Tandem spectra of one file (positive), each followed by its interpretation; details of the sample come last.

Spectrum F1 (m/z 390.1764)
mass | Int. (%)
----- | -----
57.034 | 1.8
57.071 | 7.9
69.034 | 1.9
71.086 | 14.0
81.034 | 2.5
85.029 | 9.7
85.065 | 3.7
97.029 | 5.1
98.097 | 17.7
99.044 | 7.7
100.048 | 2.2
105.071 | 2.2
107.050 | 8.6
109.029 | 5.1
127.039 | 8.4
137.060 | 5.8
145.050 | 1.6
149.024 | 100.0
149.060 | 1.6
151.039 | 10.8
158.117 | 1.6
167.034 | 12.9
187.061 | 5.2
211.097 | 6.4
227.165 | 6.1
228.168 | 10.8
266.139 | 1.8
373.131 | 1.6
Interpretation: Ion C17H28NO9+, likely [M+NH4]+ of C17H24O9; structure open. Estimated probability 0.94. RT = 542 s.
Assigned peaks: 227.165 C13H23O3+; 211.097 C11H15O4+; 187.061 C8H11O5+; 167.034 C8H7O4+; 151.039 C8H7O3+; 149.024 C8H5O3+; 137.060 C8H9O2+; 127.039 C6H7O3+; 109.029 C6H5O2+; 107.050 C7H7O+; 99.044 C5H7O2+; 97.029 C5H5O2+; 85.029 C4H5O2+; 71.086 C5H11+; 57.071 C4H9+

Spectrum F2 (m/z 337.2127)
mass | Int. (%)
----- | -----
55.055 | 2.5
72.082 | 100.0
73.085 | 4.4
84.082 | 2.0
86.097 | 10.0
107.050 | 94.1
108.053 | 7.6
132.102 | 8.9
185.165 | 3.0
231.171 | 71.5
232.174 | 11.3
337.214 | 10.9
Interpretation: Ion C18H29N2O4+, likely [M+H]+ of C18H28N2O4; structure open. Estimated probability 0.99. RT = 535 s.
Assigned peaks: 337.214 precursor; 231.171 C11H23N2O3+; 132.102 C6H14NO2+; 107.050 C7H7O+; 86.097 C5H12N+; 72.082 C4H10N+

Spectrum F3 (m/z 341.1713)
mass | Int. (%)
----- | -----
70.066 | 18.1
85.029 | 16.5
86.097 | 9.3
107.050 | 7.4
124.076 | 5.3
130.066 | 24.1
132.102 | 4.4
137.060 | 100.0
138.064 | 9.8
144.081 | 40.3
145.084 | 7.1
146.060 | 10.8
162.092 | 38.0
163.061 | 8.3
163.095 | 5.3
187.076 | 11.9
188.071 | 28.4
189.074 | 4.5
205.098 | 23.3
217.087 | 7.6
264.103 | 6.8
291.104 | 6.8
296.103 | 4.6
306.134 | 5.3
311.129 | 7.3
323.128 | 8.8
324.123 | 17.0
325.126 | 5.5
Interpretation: Ion C16H25N2O6+, likely [M+NH4]+ of C16H21NO6; structure open. Estimated probability 0.96. RT = 542 s.
Assigned peaks: 217.087 C13H13O3+; 205.098 C11H13N2O2+; 187.076 C12H11O2+; 163.061 C6H11O5+; 162.092 C10H12NO+; 146.060 C9H8NO+; 144.081 C10H10N+; 137.060 C8H9O2+; 132.102 C6H14NO2+; 130.066 C9H8N+; 124.076 C7H10NO+; 107.050 C7H7O+; 86.097 C5H12N+; 85.029 C4H5O2+; 70.066 C4H8N+
Ranked candidates for C16H21NO6 [M+NH4]+: OCC1OC(OCCc2c[nH]c3ccccc23)C(O)C(O)C1O (10%); OCCc1cn(C2OC(CO)C(O)C(O)C2O)c2ccccc12 (in silico) (3%); not listed (87%)

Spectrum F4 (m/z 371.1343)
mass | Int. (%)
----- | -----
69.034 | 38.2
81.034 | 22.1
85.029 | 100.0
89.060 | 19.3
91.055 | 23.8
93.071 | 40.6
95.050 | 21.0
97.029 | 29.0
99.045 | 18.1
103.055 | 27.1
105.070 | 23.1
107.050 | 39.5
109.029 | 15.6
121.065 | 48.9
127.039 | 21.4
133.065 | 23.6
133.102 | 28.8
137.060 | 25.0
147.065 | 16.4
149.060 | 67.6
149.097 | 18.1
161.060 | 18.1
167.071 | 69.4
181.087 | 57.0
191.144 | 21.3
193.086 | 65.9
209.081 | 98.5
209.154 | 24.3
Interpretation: The ion is C17H23O9+. Estimated probability 1.00. RT = 548 s.
Assigned peaks: 209.154 C13H21O2+; 209.081 C11H13O4+; 193.086 C11H13O3+; 191.144 C13H19O+; 181.087 C10H13O3+; 167.071 C9H11O3+; 161.060 C10H9O2+; 149.097 C10H13O+; 149.060 C9H9O2+; 147.065 C6H11O4+; 137.060 C8H9O2+; 133.102 C10H13+; 133.065 C9H9O+; 127.039 C6H7O3+; 121.065 C8H9O+; 109.029 C6H5O2+; 107.050 C7H7O+; 105.070 C8H9+; 103.055 C8H7+; 99.045 C5H7O2+; 97.029 C5H5O2+; 95.050 C6H7O+; 93.071 C7H9+; 91.055 C7H7+; 89.060 C4H9O2+; 85.029 C4H5O2+; 81.034 C5H5O+; 69.034 C4H5O+

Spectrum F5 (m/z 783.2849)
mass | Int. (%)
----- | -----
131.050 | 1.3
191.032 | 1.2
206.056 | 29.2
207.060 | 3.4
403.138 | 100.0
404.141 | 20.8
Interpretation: The ion is C38H48NaO16+. Estimated probability 0.96. RT = 538 s.
Assigned peaks: 403.138 C19H24NaO8+; 206.056 C9H11NaO4+•

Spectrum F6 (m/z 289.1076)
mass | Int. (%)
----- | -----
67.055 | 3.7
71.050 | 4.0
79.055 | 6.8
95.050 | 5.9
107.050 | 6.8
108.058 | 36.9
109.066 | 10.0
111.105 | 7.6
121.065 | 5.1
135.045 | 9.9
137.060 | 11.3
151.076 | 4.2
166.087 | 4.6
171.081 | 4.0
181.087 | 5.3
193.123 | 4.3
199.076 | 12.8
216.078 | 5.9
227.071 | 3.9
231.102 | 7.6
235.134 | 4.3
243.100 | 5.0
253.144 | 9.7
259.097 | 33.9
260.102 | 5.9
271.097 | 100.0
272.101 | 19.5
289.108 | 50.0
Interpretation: Ion C16H17O5+, likely [M+H]+ of C16H16O5; structure open. Estimated probability 0.96. RT = 538 s.
Assigned peaks: 289.108 precursor; 271.097 C16H15O4+ (H2O lost); 259.097 C15H15O4+ (CH2O lost); 231.102 C14H15O3+ (C2H2O2 lost); 199.076 C13H11O2+ (C3H6O3 lost); 181.087 C10H13O3+; 151.076 C9H11O2+; 137.060 C8H9O2+; 135.045 C8H7O2+; 121.065 C8H9O+; 109.066 C7H9O+; 108.058 C7H8O+•; 107.050 C7H7O+; 95.050 C6H7O+; 79.055 C6H7+

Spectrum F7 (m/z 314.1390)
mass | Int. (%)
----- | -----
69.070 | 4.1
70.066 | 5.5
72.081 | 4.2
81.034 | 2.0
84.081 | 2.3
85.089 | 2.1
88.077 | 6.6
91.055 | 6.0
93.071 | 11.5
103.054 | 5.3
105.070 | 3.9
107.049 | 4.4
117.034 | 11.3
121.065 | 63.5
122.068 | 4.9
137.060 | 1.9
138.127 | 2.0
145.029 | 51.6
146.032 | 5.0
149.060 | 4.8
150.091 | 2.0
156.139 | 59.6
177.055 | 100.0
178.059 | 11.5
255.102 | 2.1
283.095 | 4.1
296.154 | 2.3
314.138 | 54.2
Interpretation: Formula C18H19NO4, ion [M+H]+. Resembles feruloyltyramine (COc1cc(C=CC(=O)NCCc2ccc(O)cc2)ccc1O) but not peak for peak; possibly an isomer. RT = 542 s.
Assigned peaks: 314.138 precursor; 177.055 C10H9O3+; 149.060 C9H9O2+; 145.029 C9H5O2+; 121.065 C8H9O+; 117.034 C8H5O+; 103.054 C8H7+; 93.071 C7H9+; 91.055 C7H7+

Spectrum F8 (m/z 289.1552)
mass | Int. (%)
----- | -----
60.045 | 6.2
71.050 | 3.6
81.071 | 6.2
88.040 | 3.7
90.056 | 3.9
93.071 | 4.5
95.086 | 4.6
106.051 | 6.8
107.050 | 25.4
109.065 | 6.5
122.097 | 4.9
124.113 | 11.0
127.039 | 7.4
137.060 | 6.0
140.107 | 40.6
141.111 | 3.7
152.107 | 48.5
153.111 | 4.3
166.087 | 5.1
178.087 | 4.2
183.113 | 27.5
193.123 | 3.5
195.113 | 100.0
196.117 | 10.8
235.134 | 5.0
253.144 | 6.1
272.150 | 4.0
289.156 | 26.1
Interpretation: Ion C16H21N2O3+, likely [M+H]+ of C16H20N2O3; structure open. Estimated probability 0.92. RT = 545 s.
Assigned peaks: 289.156 precursor; 235.134 C14H19O3+ (C2H2N2 lost); 195.113 C10H15N2O2+ (C6H6O lost); 183.113 C9H15N2O2+; 178.087 C10H12NO2+; 166.087 C9H12NO2+; 152.107 C9H14NO+; 140.107 C8H14NO+; 137.060 C8H9O2+; 127.039 C6H7O3+; 124.113 C8H14N+; 122.097 C8H12N+; 109.065 C7H9O+; 107.050 C7H7O+; 106.051 C3H8NO3+; 95.086 C7H11+; 93.071 C7H9+; 81.071 C6H9+; 60.045 C2H6NO+

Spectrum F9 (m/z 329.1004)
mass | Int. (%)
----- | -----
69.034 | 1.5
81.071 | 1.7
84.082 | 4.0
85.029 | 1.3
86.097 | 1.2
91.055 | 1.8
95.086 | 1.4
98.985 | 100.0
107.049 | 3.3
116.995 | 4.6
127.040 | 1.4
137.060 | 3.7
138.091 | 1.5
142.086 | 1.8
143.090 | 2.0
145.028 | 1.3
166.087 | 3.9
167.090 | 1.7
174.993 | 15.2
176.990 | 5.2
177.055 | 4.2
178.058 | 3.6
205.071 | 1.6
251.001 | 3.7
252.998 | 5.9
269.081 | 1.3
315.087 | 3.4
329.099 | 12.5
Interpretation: Ion C13H22KO7+, likely [M+K]+ of C13H22O7; structure open. This ion alone may not settle the call. Estimated probability 0.91. RT = 548 s.
Assigned peaks: 329.099 precursor; 116.995 C2H6KO3+; 98.985 C2H4KO2+

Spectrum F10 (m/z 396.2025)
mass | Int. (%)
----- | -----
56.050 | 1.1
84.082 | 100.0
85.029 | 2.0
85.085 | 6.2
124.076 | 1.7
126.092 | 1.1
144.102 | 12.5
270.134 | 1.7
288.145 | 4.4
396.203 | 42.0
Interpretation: Ion formula probably C20H30NO7+. Estimated probability 0.72. RT = 541 s.
Assigned peaks: 396.203 precursor; 288.145 C13H22NO6+; 144.102 C7H14NO2+; 84.082 C5H10N+

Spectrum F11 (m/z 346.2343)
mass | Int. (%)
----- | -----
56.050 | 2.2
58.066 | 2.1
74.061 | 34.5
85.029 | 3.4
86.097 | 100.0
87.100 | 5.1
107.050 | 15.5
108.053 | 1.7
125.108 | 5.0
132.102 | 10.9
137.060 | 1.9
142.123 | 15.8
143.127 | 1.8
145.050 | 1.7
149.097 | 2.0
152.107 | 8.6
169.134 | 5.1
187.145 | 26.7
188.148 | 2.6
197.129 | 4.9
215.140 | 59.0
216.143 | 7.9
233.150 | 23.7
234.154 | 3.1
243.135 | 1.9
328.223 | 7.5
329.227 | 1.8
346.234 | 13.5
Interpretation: Ion C16H32N3O5+, likely [M+H]+ of C16H31N3O5; structure open. Estimated probability 0.98. RT = 548 s.
Assigned peaks: 346.234 precursor; 233.150 C10H21N2O4+; 215.140 C10H19N2O3+; 197.129 C10H17N2O2+; 187.145 C9H19N2O2+; 169.134 C9H17N2O+; 152.107 C9H14NO+; 142.123 C8H16NO+; 132.102 C6H14NO2+; 125.108 C7H13N2+; 107.050 C7H7O+; 86.097 C5H12N+; 74.061 C3H8NO+

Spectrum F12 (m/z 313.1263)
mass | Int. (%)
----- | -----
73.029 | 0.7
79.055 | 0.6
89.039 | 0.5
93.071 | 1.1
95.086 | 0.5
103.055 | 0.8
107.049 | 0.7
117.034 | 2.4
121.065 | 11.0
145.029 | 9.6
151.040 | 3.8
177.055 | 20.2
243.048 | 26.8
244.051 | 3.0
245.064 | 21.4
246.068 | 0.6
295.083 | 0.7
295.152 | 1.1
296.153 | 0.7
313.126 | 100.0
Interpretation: Ion C13H22NaO7+, likely [M+Na]+ of C13H22O7; structure open. This ion alone may not settle the call. Estimated probability 0.91. RT = 547 s.
Assigned peaks: 313.126 precursor; 245.064 C8H14NaO7+ (C5H8 lost); 243.048 C8H12NaO7+ (C5H10 lost); 177.055 C10H9O3+; 151.040 C8H7O3+; 145.029 C9H5O2+; 121.065 C8H9O+; 117.034 C8H5O+

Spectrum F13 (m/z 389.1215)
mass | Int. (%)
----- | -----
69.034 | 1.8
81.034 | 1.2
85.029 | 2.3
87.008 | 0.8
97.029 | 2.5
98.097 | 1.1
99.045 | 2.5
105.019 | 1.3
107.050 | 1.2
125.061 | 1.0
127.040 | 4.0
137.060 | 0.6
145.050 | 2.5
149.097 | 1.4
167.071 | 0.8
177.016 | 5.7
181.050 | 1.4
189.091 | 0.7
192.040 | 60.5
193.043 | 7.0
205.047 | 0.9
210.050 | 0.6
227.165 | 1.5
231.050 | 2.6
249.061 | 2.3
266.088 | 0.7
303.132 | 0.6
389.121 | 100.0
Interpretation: Ion C18H22NaO8+, likely [M+Na]+ of C18H22O8; structure open. Estimated probability 0.95. RT = 548 s.
Assigned peaks: 389.121 precursor; 231.050 C9H11O7+; 192.040 C8H9NaO4+•; 177.016 C7H6NaO4+; 145.050 C6H9O4+; 127.040 C6H7O3+; 99.045 C5H7O2+; 97.029 C5H5O2+
Ranked candidates for C18H22O8 [M+Na]+: COc1cc(C(O)C(CO)Oc2c(OC)cc(O)cc2OC)ccc1O (12%); COc1cc(C(O)COc2c(OC)cc(O)cc2OC)cc(OC)c1O (in silico) (3%); not listed (85%)

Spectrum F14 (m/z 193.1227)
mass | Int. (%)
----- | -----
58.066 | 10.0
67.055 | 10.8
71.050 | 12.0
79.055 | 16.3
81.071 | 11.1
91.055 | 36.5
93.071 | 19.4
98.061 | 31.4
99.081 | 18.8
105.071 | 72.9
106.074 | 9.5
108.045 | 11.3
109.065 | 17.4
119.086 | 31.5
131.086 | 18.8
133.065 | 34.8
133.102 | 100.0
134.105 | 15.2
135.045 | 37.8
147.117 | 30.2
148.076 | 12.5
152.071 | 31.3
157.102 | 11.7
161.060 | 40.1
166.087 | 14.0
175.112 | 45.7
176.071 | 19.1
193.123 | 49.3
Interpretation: The ion is C12H17O2+. Estimated probability 1.00. RT = 544 s.
Assigned peaks: 193.123 precursor; 175.112 C12H15O+ (H2O lost); 157.102 C12H13+ (2 H2O lost); 147.117 C11H15+ (CH2O2 lost); 135.045 C8H7O2+ (C4H10 lost); 133.102 C10H13+ (C2H4O2 lost); 133.065 C9H9O+ (C3H8O lost); 131.086 C10H11+ (C2H6O2 lost); 119.086 C9H11+ (C3H6O2 lost); 109.065 C7H9O+ (C5H8O lost); 105.071 C8H9+ (C4H8O2 lost); 99.081 C6H11O+ (C6H6O lost); 93.071 C7H9+; 91.055 C7H7+; 81.071 C6H9+; 79.055 C6H7+; 71.050 C4H7O+; 67.055 C5H7+
Ranked candidates: Jasmonic acid, CCC=CCC1C(=O)CCC1CC(=O)O as [M+H-H2O]+ (25%); 3a,4,5,5a,6,7,8,9b-octahydro-3H-benzo[g][1]benzofuran-2-one, O=C1CC2CCC3CCCC=C3C2O1 as [M+H]+ (8%); not listed (67%)

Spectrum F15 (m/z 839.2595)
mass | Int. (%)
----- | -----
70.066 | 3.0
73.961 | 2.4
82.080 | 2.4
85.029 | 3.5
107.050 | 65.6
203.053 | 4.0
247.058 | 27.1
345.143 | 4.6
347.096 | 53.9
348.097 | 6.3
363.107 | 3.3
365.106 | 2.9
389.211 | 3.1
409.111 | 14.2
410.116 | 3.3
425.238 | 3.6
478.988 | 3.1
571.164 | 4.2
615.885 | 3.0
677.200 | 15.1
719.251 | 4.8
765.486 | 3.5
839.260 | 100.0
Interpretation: Ion C36H48NaO21+, likely [M+Na]+ of C36H48O21; structure open. Estimated probability 0.97. RT = 543 s.
Assigned peaks: 839.260 precursor; 389.211 C24H30NaO3+; 363.107 C16H20NaO8+; 347.096 C12H20NaO10+; 203.053 C6H12NaO6+; 107.050 C7H7O+; 85.029 C4H5O2+

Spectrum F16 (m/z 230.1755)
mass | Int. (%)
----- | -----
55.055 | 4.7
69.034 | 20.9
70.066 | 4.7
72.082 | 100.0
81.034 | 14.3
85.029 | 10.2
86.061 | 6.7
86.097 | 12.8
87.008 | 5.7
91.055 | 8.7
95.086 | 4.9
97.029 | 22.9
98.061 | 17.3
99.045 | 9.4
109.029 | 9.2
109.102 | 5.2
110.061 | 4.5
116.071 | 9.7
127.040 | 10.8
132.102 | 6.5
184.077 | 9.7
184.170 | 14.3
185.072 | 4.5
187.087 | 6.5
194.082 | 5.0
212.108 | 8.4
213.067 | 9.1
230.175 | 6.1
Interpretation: Ion C12H24NO3+, likely [M+H]+ of C12H23NO3; structure open. Estimated probability 0.97. RT = 536 s.
Assigned peaks: 230.175 precursor; 184.170 C11H22NO+ (CH2O2 lost); 132.102 C6H14NO2+ (C6H10O lost); 116.071 C5H10NO2+; 110.061 C6H8NO+; 109.102 C8H13+; 109.029 C6H5O2+; 99.045 C5H7O2+; 98.061 C5H8NO+; 97.029 C5H5O2+; 95.086 C7H11+; 91.055 C7H7+; 87.008 C3H3O3+; 86.097 C5H12N+; 86.061 C4H8NO+; 85.029 C4H5O2+; 81.034 C5H5O+; 72.082 C4H10N+; 70.066 C4H8N+; 69.034 C4H5O+; 55.055 C4H7+

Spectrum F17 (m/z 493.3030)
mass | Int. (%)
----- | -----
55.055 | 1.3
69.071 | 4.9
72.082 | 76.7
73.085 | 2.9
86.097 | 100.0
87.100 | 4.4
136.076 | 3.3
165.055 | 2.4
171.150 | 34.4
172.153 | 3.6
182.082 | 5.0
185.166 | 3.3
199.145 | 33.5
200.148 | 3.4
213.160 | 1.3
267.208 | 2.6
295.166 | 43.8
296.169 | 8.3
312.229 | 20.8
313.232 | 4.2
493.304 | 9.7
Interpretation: Ion C25H41N4O6+, likely [M+H]+ of C25H40N4O6; structure open. Estimated probability 1.00. RT = 539 s.
Assigned peaks: 493.304 precursor; 312.229 C16H30N3O3+; 295.166 C15H23N2O4+; 199.145 C10H19N2O2+; 182.082 C9H12NO3+; 171.150 C9H19N2O+; 86.097 C5H12N+; 72.082 C4H10N+; 69.071 C5H9+
Ranked candidates for C25H40N4O6 [M+H]+: CCC(C)C(NC(=O)C(NC(=O)C(N)C(C)C)C(C)C)C(=O)NC(Cc1ccc(O)cc1)C(=O)O (in silico) (13%); CC(C)CC(NC(=O)C(NC(=O)C(N)C(C)C)C(C)C)C(=O)NC(Cc1ccc(O)cc1)C(=O)O (in silico) (4%); not listed (83%)

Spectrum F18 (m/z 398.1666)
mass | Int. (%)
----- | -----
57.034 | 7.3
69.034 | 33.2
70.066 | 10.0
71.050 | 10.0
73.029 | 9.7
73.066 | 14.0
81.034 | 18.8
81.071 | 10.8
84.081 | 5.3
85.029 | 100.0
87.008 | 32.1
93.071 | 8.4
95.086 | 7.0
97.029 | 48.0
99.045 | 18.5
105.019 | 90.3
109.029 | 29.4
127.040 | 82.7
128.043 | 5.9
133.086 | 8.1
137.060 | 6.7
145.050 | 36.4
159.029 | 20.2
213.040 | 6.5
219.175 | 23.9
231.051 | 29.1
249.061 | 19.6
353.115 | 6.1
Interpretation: Ion C15H28NO11+, likely [M+NH4]+ of C15H24O11; structure open. Estimated probability 0.96. RT = 550 s.
Assigned peaks: 249.061 C9H13O8+; 213.040 C9H9O6+; 159.029 C6H7O5+; 145.050 C6H9O4+; 137.060 C8H9O2+; 133.086 C6H13O3+; 127.040 C6H7O3+; 109.029 C6H5O2+; 105.019 C3H5O4+; 99.045 C5H7O2+; 97.029 C5H5O2+; 95.086 C7H11+; 93.071 C7H9+; 87.008 C3H3O3+; 85.029 C4H5O2+; 81.071 C6H9+; 81.034 C5H5O+; 73.066 C4H9O+; 73.029 C3H5O2+; 71.050 C4H7O+; 69.034 C4H5O+; 57.034 C3H5O+

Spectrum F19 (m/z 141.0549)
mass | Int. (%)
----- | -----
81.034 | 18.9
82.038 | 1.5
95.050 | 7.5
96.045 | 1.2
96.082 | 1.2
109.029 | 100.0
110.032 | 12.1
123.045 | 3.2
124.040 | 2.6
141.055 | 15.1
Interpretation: The ion is C7H9O3+. Class: Phenols. Estimated probability 1.00. RT = 538 s.
Assigned peaks: 141.055 precursor; 109.029 C6H5O2+ (CH4O lost); 95.050 C6H7O+ (CH2O2 lost); 81.034 C5H5O+ (C2H4O2 lost)

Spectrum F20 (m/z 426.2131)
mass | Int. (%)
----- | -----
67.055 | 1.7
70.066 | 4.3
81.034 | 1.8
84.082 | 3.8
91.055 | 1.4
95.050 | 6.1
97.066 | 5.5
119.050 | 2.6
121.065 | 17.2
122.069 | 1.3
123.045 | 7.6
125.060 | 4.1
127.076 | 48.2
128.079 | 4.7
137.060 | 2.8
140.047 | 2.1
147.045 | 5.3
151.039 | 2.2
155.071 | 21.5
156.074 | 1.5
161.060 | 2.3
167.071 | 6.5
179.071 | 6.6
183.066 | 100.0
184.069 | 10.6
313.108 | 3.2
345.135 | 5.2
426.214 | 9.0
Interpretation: Ion C21H32NO8+, likely [M+NH4]+ of C21H28O8; structure open. Estimated probability 0.99. RT = 536 s.
Assigned peaks: 426.214 precursor; 345.135 C19H21O6+ (C2H11NO2 lost); 183.066 C9H11O4+; 179.071 C10H11O3+; 167.071 C9H11O3+; 155.071 C8H11O3+; 147.045 C9H7O2+; 127.076 C7H11O2+; 125.060 C7H9O2+; 123.045 C7H7O2+; 121.065 C8H9O+; 97.066 C6H9O+; 95.050 C6H7O+
Ranked candidates for C21H28O8 [M+NH4]+: CCOC(c1ccc(O)c(OC)c1)C(CO)Oc1c(OC)cc(CO)cc1OC (in silico) (17%); not listed (83%)

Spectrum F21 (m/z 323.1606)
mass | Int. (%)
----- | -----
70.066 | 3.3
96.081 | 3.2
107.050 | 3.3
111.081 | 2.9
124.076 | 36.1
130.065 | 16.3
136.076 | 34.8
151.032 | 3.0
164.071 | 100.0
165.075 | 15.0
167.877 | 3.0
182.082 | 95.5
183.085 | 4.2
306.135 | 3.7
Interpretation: Ion formula probably C16H23N2O5+. Estimated probability 0.51. RT = 547 s.
Assigned peaks: 182.082 C9H12NO3+; 164.071 C9H10NO2+; 136.076 C8H10NO+; 130.065 C9H8N+; 124.076 C7H10NO+

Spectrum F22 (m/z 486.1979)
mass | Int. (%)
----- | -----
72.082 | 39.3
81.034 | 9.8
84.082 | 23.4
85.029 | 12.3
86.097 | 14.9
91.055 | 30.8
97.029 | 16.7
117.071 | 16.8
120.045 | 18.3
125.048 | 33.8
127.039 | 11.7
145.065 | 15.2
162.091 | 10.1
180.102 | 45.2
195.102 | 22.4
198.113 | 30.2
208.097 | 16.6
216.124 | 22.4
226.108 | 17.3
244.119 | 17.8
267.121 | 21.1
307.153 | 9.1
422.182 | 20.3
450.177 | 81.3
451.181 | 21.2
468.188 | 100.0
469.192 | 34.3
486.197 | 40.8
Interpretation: Ion C22H32NO11+, likely [M+H]+ of C22H31NO11; structure open. Estimated probability 0.93. RT = 540 s.
Assigned peaks: 486.197 precursor; 468.188 C22H30NO10+ (H2O lost); 450.177 C22H28NO9+ (2 H2O lost); 422.182 C21H28NO8+ (CH2O2 + H2O lost); 244.119 C11H18NO5+; 226.108 C11H16NO4+; 216.124 C10H18NO4+; 208.097 C11H14NO3+; 198.113 C10H16NO3+; 195.102 C11H15O3+; 180.102 C10H14NO2+; 162.091 C10H12NO+; 145.065 C10H9O+; 127.039 C6H7O3+; 125.048 C6H7NO2+•; 120.045 C7H6NO+; 117.071 C9H9+; 97.029 C5H5O2+; 91.055 C7H7+; 86.097 C5H12N+; 85.029 C4H5O2+; 84.082 C5H10N+; 81.034 C5H5O+; 72.082 C4H10N+

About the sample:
Source: Cyrtopodium glutiniferum
MS platform: Q Exactive Plus
Preparation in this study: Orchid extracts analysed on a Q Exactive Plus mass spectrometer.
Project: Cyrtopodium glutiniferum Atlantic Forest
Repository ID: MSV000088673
